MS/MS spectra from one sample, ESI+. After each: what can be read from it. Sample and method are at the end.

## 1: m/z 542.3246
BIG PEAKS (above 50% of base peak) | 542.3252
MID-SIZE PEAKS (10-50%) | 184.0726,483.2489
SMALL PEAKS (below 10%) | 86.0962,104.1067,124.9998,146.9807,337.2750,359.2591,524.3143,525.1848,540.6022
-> Ion formula C26H50NNaO7P+; adduct and structure open. Class: Glycerophospholipids. This ion alone may not settle the call. Estimated probability 0.97. Observed at 1.1 min.
Fragment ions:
m/z 86.0962 C5H12N+
m/z 104.1067 C5H14NO+
m/z 146.9807 C2H5NaO4P+
m/z 359.2591 C23H35O3+
m/z 483.2489 C23H41NaO7P+
m/z 524.3143 C26H48NNaO6P+
m/z 542.3252 C26H50NNaO7P+ precursor

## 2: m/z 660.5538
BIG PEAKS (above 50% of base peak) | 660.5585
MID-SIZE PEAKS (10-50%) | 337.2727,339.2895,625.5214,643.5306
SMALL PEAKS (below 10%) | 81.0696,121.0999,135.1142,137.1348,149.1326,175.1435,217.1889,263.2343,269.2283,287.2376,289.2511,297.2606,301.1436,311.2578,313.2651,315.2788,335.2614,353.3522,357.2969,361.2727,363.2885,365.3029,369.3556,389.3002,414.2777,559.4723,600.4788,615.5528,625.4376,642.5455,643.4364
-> C41H74NO5+; most likely C41H70O5 as [M+NH4]+. No structure assigned. Class: Glycerolipids. Estimated probability 0.98. Observed at 7.6 min.
Fragment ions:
m/z 287.2376 C20H31O+
m/z 311.2578 C19H35O3+
m/z 337.2727 C21H37O3+
m/z 339.2895 C21H39O3+
m/z 361.2727 C23H37O3+
m/z 363.2885 C23H39O3+
m/z 389.3002 C25H41O3+
m/z 625.5214 C41H69O4+
m/z 642.5455 C41H72NO4+
m/z 643.5306 C41H71O5+
m/z 660.5585 C41H74NO5+ precursor

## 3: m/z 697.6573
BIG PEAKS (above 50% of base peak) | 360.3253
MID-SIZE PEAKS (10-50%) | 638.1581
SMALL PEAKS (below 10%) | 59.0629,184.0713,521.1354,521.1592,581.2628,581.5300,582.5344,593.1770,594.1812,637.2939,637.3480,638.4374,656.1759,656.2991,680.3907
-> Ion formula C44H86N2NaO2+; adduct and structure open. This ion alone may not settle the call. Estimated probability 0.96. Observed at 4.6 min.

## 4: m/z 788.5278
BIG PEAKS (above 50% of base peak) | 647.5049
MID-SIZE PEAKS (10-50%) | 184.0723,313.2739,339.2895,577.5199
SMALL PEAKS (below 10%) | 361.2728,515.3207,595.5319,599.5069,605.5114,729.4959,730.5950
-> Ion formula C45H75NO8P+; adduct and structure open. Class: Glycerophospholipids. Estimated probability 0.92. Observed at 6.0 min.
Fragment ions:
m/z 184.0723 C5H15NO4P+
m/z 313.2739 C19H37O3+
m/z 339.2895 C21H39O3+
m/z 361.2728 C23H37O3+
m/z 577.5199 C37H69O4+
m/z 647.5049 C43H67O4+

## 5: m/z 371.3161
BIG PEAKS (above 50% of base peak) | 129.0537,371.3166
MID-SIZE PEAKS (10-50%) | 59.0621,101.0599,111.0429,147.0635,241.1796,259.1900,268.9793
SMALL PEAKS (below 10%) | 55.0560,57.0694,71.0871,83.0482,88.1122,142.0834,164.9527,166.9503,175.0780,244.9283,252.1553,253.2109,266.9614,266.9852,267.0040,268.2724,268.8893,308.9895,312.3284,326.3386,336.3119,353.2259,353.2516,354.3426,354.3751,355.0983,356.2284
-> C22H43O4+; most likely C22H42O4 as [M+H]+. No structure assigned. Estimated probability 0.96. Observed at 4.0 min.
Chance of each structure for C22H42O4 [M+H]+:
Di(2-ethylhexyl) adipate, CCCCC(CC)COC(=O)CCCCC(=O)OCC(CC)CCCC (30%)
Dioctyl adipate, CCCCCCCCOC(=O)CCCCC(=O)OCCCCCCCC (12%)
bis(6-methylheptyl) hexanedioate, CC(C)CCCCCOC(=O)CCCCC(=O)OCCCCCC(C)C (4%)
none of these (54%)
Fragment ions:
m/z 83.0482 C5H7O+
m/z 101.0599 C5H9O2+
m/z 111.0429 C6H7O2+
m/z 129.0537 C6H9O3+
m/z 147.0635 C6H11O4+
m/z 241.1796 C14H25O3+
m/z 259.1900 C14H27O4+
m/z 371.3166 C22H43O4+ precursor

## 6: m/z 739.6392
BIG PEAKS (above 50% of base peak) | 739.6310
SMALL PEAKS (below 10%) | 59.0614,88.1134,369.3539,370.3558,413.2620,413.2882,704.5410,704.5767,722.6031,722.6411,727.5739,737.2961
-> Ion formula C47H83N2O4+; adduct and structure open. This ion alone may not settle the call. Estimated probability 0.91. Observed at 8.6 min.
Fragment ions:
m/z 59.0614 C2H7N2+
m/z 88.1134 C5H14N+
m/z 369.3539 C27H45+
m/z 722.6031 C47H80NO4+
m/z 739.6310 C47H83N2O4+ precursor

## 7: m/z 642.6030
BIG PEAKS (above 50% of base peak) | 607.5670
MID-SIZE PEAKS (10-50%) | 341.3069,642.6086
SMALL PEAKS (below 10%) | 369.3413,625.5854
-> Ion formula C39H80NO5+; adduct and structure open. Class: Glycerolipids. Estimated probability 1.00. Observed at 9.0 min.
Fragment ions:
m/z 607.5670 C39H75O4+

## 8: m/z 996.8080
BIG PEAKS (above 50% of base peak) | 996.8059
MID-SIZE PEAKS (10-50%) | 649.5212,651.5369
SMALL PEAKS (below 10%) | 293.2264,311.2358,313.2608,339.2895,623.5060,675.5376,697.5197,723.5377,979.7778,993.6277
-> triacylglycerol; TG 62:12; C65H102O6; [M+NH4]+. Observed at 10.2 min.
Fragment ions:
m/z 311.2358 C22H31O+
m/z 339.2895 C21H39O3+
m/z 623.5060 C41H67O4+
m/z 649.5212 C43H69O4+
m/z 651.5369 C43H71O4+
m/z 675.5376 C45H71O4+
m/z 697.5197 C47H69O4+
m/z 723.5377 C49H71O4+
m/z 979.7778 C65H103O6+
m/z 996.8059 C65H106NO6+ precursor

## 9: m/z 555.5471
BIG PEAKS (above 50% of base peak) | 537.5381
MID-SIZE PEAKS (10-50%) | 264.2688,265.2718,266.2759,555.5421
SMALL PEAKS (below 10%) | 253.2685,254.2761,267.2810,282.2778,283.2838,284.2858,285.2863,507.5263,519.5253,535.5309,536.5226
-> Level 4: C34H70N2O3 | [M+H]+. Observed at 7.2 min.
Fragment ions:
m/z 264.2688 C18H34N+
m/z 519.5253 C34H67N2O+
m/z 537.5381 C34H69N2O2+
m/z 555.5421 C34H71N2O3+ precursor

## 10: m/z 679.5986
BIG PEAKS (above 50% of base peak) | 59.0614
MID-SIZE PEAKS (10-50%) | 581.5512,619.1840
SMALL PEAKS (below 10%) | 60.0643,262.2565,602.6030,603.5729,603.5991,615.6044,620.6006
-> Ion formula C41H79N2O5+; adduct and structure open. This ion alone may not settle the call. Estimated probability 0.93. Observed at 8.2 min.
Fragment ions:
m/z 59.0614 C2H7N2+
m/z 581.5512 C37H73O4+
m/z 603.5729 C40H75O3+
m/z 620.6006 C40H78NO3+

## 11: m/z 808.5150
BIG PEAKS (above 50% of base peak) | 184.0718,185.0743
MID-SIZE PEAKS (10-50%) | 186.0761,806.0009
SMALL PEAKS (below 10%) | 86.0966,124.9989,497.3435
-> [M+H]+ of PS 38:6, C44H74NO10P. Estimated probability 0.94. Observed at 6.2 min.
Fragment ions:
m/z 124.9989 C2H6O4P+
m/z 184.0718 C5H15NO4P+

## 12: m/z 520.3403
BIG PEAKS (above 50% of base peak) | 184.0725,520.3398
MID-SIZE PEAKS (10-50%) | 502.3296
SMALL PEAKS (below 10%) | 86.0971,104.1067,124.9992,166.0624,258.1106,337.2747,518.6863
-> Ion formula C26H51NO7P+; adduct and structure open. Class: Glycerophospholipids. Estimated probability 1.00. Observed at 1.1 min.
Fragment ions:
m/z 124.9992 C2H6O4P+
m/z 184.0725 C5H15NO4P+
m/z 502.3296 C26H49NO6P+
m/z 520.3398 C26H51NO7P+ precursor

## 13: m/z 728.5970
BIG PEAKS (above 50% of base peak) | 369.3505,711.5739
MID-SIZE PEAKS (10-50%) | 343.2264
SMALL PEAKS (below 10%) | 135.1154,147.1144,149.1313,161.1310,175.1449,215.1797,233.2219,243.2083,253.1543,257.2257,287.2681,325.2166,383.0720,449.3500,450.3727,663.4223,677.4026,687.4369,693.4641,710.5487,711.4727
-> Ion formula C47H79NNaO3+; adduct and structure open. This ion alone may not settle the call. Estimated probability 0.98. Observed at 9.3 min.

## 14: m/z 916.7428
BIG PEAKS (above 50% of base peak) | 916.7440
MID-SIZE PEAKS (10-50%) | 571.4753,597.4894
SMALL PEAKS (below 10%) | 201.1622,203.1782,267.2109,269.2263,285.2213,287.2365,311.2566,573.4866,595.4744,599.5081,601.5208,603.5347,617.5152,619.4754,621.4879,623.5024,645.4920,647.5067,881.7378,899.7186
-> Ion formula C59H98NO6+; adduct and structure open. Class: Glycerolipids. Estimated probability 0.99. Observed at 9.8 min.
Fragment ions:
m/z 201.1622 C15H21+
m/z 203.1782 C15H23+
m/z 267.2109 C20H27+
m/z 269.2263 C20H29+
m/z 285.2213 C20H29O+
m/z 287.2365 C20H31O+
m/z 311.2566 C19H35O3+
m/z 571.4753 C37H63O4+
m/z 573.4866 C37H65O4+
m/z 595.4744 C39H63O4+
m/z 597.4894 C39H65O4+
m/z 601.5208 C39H69O4+
m/z 603.5347 C39H71O4+
m/z 617.5152 C39H69O5+
m/z 619.4754 C41H63O4+
m/z 621.4879 C41H65O4+
m/z 623.5024 C41H67O4+
m/z 647.5067 C43H67O4+
m/z 916.7440 C59H98NO6+ precursor

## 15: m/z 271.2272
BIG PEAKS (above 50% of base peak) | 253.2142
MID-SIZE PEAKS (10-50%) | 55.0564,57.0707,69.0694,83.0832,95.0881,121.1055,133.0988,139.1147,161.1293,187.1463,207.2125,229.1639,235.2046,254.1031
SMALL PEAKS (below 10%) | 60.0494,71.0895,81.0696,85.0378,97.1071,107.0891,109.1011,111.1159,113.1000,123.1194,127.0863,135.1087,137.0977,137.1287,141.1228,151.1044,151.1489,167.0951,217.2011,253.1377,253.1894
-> Ion formula C16H31O3+; adduct and structure open. Estimated probability 0.93. Observed at 0.8 min.
Fragment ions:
m/z 57.0707 C4H9+
m/z 69.0694 C5H9+
m/z 81.0696 C6H9+
m/z 109.1011 C8H13+
m/z 111.1159 C8H15+
m/z 151.1489 C11H19+
m/z 187.1463 C14H19+
m/z 235.2046 C16H27O+
m/z 253.2142 C16H29O2+

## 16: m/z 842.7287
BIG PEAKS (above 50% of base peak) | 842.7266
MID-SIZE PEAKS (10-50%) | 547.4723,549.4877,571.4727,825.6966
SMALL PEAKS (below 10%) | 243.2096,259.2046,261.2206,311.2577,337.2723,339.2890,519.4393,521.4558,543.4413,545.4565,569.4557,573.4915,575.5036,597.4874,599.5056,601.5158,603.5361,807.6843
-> Ion formula C53H96NO6+; adduct and structure open. Class: Glycerolipids. Estimated probability 1.00. Observed at 9.9 min.
Fragment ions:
m/z 243.2096 C18H27+
m/z 259.2046 C18H27O+
m/z 261.2206 C18H29O+
m/z 311.2577 C19H35O3+
m/z 337.2723 C21H37O3+
m/z 339.2890 C21H39O3+
m/z 519.4393 C33H59O4+
m/z 521.4558 C33H61O4+
m/z 543.4413 C35H59O4+
m/z 545.4565 C35H61O4+
m/z 547.4723 C35H63O4+
m/z 549.4877 C35H65O4+
m/z 569.4557 C37H61O4+
m/z 571.4727 C37H63O4+
m/z 575.5036 C37H67O4+
m/z 597.4874 C39H65O4+
m/z 599.5056 C39H67O4+
m/z 601.5158 C39H69O4+
m/z 603.5361 C39H71O4+
m/z 807.6843 C53H91O5+
m/z 825.6966 C53H93O6+
m/z 842.7266 C53H96NO6+ precursor

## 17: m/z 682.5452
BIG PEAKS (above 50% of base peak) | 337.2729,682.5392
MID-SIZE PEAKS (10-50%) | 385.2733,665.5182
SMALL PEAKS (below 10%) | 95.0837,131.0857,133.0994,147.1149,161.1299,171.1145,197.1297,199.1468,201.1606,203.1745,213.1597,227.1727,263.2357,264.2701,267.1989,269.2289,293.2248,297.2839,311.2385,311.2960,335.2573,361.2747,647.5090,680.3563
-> Head-group and chain ions give diacylglycerol: DG 18:2_22:6, C43H68O5, [M+NH4]+. Observed at 7.2 min.
Fragment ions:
m/z 293.2248 C22H29+
m/z 311.2385 C22H31O+
m/z 337.2729 C21H37O3+
m/z 385.2733 C25H37O3+
m/z 665.5182 C43H69O5+
m/z 682.5392 C43H72NO5+ precursor

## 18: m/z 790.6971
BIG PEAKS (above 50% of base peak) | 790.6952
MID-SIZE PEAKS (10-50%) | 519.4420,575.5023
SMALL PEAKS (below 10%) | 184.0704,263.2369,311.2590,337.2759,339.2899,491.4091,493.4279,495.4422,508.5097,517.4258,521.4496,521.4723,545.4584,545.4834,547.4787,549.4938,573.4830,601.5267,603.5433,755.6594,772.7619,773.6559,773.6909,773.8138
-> Ion formula C49H92NO6+; adduct and structure open. Class: Glycerolipids. Estimated probability 1.00. Observed at 9.7 min.
Fragment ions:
m/z 311.2590 C19H35O3+
m/z 491.4091 C31H55O4+
m/z 493.4279 C31H57O4+
m/z 517.4258 C33H57O4+
m/z 519.4420 C33H59O4+
m/z 521.4496 C33H61O4+
m/z 545.4584 C35H61O4+
m/z 573.4830 C37H65O4+
m/z 575.5023 C37H67O4+
m/z 755.6594 C49H87O5+
m/z 790.6952 C49H92NO6+ precursor

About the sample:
Organism: Mus musculus
Strain: C57BL/6
Time: 16 weeks of age
Material: plasma
Treatment: control diet
Title: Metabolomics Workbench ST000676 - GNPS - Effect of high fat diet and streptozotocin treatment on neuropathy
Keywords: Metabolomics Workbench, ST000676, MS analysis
